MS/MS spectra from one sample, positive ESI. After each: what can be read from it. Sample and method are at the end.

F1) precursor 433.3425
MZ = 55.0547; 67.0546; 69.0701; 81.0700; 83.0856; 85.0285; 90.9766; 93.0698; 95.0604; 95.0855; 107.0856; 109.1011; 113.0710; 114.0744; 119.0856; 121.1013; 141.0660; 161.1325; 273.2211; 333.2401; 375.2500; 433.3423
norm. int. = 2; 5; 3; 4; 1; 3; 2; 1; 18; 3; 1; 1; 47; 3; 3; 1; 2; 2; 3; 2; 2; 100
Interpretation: C26H45N2O3+ fits the precursor and fragments; [M+H]+ of C26H44N2O3. Structure not assigned. RT = 5.0 min

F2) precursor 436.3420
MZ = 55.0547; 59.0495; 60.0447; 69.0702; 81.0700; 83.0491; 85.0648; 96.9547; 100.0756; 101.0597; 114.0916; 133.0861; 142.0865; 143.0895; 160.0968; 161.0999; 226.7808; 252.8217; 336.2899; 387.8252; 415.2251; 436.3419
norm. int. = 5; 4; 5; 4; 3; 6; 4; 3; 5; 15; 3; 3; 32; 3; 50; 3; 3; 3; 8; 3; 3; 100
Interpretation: Fragment formulas: 336.2899 C21H38NO2+, 160.0968 C7H14NO3+, 142.0865 C7H12NO2+, 101.0597 C5H9O2+, 100.0756 C5H10NO+, 83.0491 C5H7O+. Composition C26H46NO4+; not identified further. RT = 4.6 min

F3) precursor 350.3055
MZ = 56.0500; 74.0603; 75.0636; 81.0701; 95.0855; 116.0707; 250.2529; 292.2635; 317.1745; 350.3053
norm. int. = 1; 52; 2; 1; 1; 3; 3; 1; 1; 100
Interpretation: Composition C22H40NO2+; not identified further. RT = 4.6 min

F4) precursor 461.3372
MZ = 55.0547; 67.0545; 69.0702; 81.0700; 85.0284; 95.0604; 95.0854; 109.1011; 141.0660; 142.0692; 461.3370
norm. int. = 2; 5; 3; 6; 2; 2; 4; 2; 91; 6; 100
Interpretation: Tentative composition C27H45N2O4+. RT = 5.1 min

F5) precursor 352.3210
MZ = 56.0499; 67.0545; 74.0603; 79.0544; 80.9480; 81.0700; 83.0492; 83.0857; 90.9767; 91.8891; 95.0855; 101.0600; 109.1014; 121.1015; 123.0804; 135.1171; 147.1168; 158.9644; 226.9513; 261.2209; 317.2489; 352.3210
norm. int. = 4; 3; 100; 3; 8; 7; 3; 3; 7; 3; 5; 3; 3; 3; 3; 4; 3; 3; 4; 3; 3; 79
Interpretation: Main product ions: 95.0855 C7H11+, 81.0700 C6H9+, 74.0603 C3H8NO+. Tentative composition C22H42NO2+. RT = 4.9 min

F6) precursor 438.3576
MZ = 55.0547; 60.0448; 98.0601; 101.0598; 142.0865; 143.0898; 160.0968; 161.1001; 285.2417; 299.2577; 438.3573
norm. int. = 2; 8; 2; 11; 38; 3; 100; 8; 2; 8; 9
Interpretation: Fragments: 160.0968 C7H14NO3+, 142.0865 C7H12NO2+, 101.0598 C5H9O2+, 60.0448 C2H6NO+. Composition C26H48NO4+; not identified further. RT = 5.1 min

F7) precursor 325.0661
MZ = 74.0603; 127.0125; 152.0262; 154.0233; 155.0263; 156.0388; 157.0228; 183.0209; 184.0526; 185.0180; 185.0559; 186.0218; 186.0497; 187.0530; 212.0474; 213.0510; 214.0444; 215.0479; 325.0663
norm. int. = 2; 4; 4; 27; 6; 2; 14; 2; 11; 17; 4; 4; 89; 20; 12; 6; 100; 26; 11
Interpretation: Unassigned. RT = 4.4 min

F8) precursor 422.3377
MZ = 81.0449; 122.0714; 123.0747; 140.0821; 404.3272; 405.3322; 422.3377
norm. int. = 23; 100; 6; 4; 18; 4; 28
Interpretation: Peaks explained: 122.0714 C6H8N3+, 81.0449 C4H5N2+. C24H44N3O3+; most likely C24H43N3O3 as [M+H]+. No structure assigned. RT = 4.8 min

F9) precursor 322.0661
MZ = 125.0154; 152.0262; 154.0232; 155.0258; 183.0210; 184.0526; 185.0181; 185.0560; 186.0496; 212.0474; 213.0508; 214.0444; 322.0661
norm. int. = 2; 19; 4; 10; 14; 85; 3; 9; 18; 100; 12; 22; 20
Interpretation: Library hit: Clopidogrel; C16H16ClNO2S; [M+H]+; c12ccsc1CCN(C(C(=O)OC)c1ccccc1Cl)C2. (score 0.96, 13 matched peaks). RT = 4.4 min

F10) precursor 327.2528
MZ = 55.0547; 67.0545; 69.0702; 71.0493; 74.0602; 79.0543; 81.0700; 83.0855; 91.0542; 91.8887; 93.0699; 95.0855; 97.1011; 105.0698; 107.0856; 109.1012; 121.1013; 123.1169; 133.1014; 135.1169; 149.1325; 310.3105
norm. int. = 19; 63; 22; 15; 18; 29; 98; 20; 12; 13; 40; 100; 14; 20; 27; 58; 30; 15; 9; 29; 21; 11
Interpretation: C19H35O4+; most likely C19H34O4 as [M+H]+. No structure assigned. RT = 5.3 min

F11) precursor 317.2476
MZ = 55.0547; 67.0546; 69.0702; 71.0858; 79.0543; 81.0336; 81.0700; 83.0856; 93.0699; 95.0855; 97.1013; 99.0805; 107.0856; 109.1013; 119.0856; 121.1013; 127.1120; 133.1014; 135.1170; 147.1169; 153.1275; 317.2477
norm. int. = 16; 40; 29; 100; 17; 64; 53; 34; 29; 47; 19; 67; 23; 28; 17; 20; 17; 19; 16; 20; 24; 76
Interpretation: Composition C21H33O2+; not identified further. RT = 5.1 min.
Chance of each structure for C21H32O2 [M+H]+: CCCCCC(=O)C=CC=CCCCCCCCc1ccco1 (in silico), p=11% | none of these, p=89%

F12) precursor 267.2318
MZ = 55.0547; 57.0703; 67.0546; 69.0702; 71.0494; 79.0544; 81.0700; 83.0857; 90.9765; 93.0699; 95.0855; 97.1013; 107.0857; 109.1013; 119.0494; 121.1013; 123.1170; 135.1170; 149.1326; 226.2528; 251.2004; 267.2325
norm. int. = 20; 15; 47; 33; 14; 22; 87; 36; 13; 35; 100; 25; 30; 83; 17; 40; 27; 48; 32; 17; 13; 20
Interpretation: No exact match. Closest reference: FA 18:2;O ([M+H]+ 297.2424), shifted by -30.0106 (-CH2O). That gives C17H30O2 ([M+H]+). Treat the relationship as a lead only. RT = 4.8 min

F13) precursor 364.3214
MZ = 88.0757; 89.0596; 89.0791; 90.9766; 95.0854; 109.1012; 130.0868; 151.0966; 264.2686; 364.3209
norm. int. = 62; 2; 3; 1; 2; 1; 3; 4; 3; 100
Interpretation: Peaks explained: 264.2686 C18H34N+, 88.0757 C4H10NO+. Tentative composition C23H42NO2+. RT = 4.7 min

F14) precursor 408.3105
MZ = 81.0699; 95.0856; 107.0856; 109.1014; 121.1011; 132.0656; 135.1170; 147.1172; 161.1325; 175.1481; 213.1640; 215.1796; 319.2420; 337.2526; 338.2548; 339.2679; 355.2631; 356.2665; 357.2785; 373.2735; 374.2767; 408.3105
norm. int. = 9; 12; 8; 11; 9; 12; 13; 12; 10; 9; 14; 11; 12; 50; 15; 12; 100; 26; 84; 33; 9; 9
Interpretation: Composition C24H42NO4+; not identified further. Class: Steroids and steroid derivatives. RT = 5.0 min

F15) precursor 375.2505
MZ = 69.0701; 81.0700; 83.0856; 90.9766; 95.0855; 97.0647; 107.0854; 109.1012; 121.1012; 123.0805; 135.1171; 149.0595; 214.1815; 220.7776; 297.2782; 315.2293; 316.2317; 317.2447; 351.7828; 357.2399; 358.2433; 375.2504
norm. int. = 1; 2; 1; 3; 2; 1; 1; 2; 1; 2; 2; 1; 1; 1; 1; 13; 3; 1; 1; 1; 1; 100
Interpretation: C21H36NaO4+; most likely C21H36O4 as [M+Na]+. No structure assigned. RT = 5.1 min

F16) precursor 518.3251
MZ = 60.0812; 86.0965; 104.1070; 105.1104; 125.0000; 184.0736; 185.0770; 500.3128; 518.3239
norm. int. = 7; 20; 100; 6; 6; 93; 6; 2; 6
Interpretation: Main product ions: 184.0736 C5H15NO4P+, 104.1070 C5H14NO+, 86.0965 C5H12N+, 60.0812 C3H10N+. Fragments are those of a lysophosphatidylcholine. Mass fits LPC 18:3, C26H48NO7P, as [M+H]+. Double-bond position and branching are not determined. RT = 4.9 min

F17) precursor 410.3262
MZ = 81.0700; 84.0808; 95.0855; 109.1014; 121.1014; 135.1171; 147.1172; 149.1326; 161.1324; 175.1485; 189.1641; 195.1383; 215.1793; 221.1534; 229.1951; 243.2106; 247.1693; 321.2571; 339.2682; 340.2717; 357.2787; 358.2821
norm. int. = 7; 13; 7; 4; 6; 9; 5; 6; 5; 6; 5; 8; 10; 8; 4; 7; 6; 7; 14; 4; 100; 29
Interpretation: Peaks explained: 357.2787 C24H37O2+, 339.2682 C24H35O+. Composition C24H44NO4+; not identified further. RT = 4.9 min

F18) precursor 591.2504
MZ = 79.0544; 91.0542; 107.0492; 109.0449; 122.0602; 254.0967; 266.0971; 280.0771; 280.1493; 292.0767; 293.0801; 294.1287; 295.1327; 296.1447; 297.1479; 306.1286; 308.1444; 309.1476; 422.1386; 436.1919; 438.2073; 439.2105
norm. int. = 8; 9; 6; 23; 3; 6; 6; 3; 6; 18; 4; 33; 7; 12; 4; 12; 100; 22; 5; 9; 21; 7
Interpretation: C33H36FN2O7+; most likely C33H35FN2O7 as [M+H]+. No structure assigned. RT = 4.7 min

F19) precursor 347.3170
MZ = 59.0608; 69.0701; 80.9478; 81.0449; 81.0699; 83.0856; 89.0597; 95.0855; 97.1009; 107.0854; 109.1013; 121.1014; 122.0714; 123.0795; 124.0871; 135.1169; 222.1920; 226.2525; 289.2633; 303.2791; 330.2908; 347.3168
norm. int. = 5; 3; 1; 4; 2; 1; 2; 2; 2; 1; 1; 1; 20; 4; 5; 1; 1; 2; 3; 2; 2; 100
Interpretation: C21H39N4+; most likely C21H38N4 as [M+H]+. No structure assigned. RT = 5.0 min.
Chance of each structure for C21H38N4 [M+H]+: 2-(4-tridecylpiperazin-1-yl)pyrimidine, CCCCCCCCCCCCCN1CCN(c2ncccn2)CC1, p=20% | none of these, p=80%

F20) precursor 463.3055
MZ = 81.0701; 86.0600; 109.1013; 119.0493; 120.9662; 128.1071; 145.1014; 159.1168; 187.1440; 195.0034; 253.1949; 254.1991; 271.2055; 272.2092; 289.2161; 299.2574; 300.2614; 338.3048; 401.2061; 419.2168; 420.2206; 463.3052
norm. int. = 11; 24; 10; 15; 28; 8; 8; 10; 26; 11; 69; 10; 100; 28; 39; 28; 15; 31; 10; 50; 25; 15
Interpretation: Fragment formulas: 271.2055 C19H27O+, 253.1949 C19H25+. Composition C27H43O6+; not identified further. RT = 4.9 min

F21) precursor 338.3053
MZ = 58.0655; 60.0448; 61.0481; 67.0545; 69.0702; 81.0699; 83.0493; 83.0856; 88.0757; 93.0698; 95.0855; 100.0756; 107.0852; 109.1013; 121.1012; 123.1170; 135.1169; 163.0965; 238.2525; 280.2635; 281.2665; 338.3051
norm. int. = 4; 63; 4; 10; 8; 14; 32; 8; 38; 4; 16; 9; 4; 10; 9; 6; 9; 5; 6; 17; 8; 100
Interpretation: Composition C21H40NO2+; not identified further. RT = 4.8 min

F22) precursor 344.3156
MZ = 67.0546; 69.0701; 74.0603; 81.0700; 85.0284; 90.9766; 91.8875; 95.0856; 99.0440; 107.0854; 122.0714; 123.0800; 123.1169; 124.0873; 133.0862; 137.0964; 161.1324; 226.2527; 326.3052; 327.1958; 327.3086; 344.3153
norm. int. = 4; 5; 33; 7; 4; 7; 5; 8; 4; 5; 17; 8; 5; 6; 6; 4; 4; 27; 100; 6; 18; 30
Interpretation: Fragments: 326.3052 C20H40NO2+, 226.2527 C15H32N+, 74.0603 C3H8NO+. C20H42NO3+; most likely C20H41NO3 as [M+H]+. No structure assigned. RT = 4.5 min.
Chance of each structure for C20H41NO3 [M+H]+: CCCCCCCCCCCCCCCCNC(C(=O)O)C(C)O, p=7% | 4-(hydroxymethyl)-2-methyl-6-tetradecyl-1,3-oxazinan-5-ol, CCCCCCCCCCCCCCC1OC(C)NC(CO)C1O, p=3% | none of these, p=90%

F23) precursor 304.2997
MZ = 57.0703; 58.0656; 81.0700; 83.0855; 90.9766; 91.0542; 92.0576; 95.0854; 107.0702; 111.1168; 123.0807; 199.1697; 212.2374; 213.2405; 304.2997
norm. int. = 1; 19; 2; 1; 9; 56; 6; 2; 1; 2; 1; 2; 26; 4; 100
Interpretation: Benzododecinium, CCCCCCCCCCCC[N+](C)(C)Cc1ccccc1 or a close isomer (C21H38N, [M]+). Class: Benzene and substituted derivatives. RT = 5.0 min.
Chance of each structure for C21H38N [M]+: Benzododecinium, CCCCCCCCCCCC[N+](C)(C)Cc1ccccc1, p=93% | none of these, p=7%

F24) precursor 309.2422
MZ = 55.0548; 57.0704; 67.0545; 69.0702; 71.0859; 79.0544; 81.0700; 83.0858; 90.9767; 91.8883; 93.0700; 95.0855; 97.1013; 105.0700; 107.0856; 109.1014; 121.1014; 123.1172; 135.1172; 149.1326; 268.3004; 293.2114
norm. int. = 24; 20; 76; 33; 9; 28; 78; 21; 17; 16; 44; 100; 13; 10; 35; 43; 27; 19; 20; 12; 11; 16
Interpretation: Main product ions: 109.1014 C8H13+, 107.0856 C8H11+, 95.0855 C7H11+, 93.0700 C7H9+, 81.0700 C6H9+, 67.0545 C5H7+. Composition C19H33O3+; not identified further. RT = 5.2 min.
Chance of each structure for C19H34O4 [M+H-H2O]+: Avocadyne Acetate, C#CCCCCCCCCCCCC(O)CC(O)COC(C)=O, p=11% | none of these, p=89%

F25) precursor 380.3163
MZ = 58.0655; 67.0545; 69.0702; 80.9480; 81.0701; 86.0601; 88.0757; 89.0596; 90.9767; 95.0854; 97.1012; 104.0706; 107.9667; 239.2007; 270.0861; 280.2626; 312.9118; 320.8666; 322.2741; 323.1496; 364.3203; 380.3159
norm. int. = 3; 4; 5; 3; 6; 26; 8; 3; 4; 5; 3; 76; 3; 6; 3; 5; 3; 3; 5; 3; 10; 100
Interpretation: Composition C23H42NO3+; not identified further. RT = 4.6 min

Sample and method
Organism: Homo sapiens
Acquired on: Q Exactive
Sample: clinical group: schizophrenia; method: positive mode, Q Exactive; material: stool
Project: Schizophrenia and aging study
Repository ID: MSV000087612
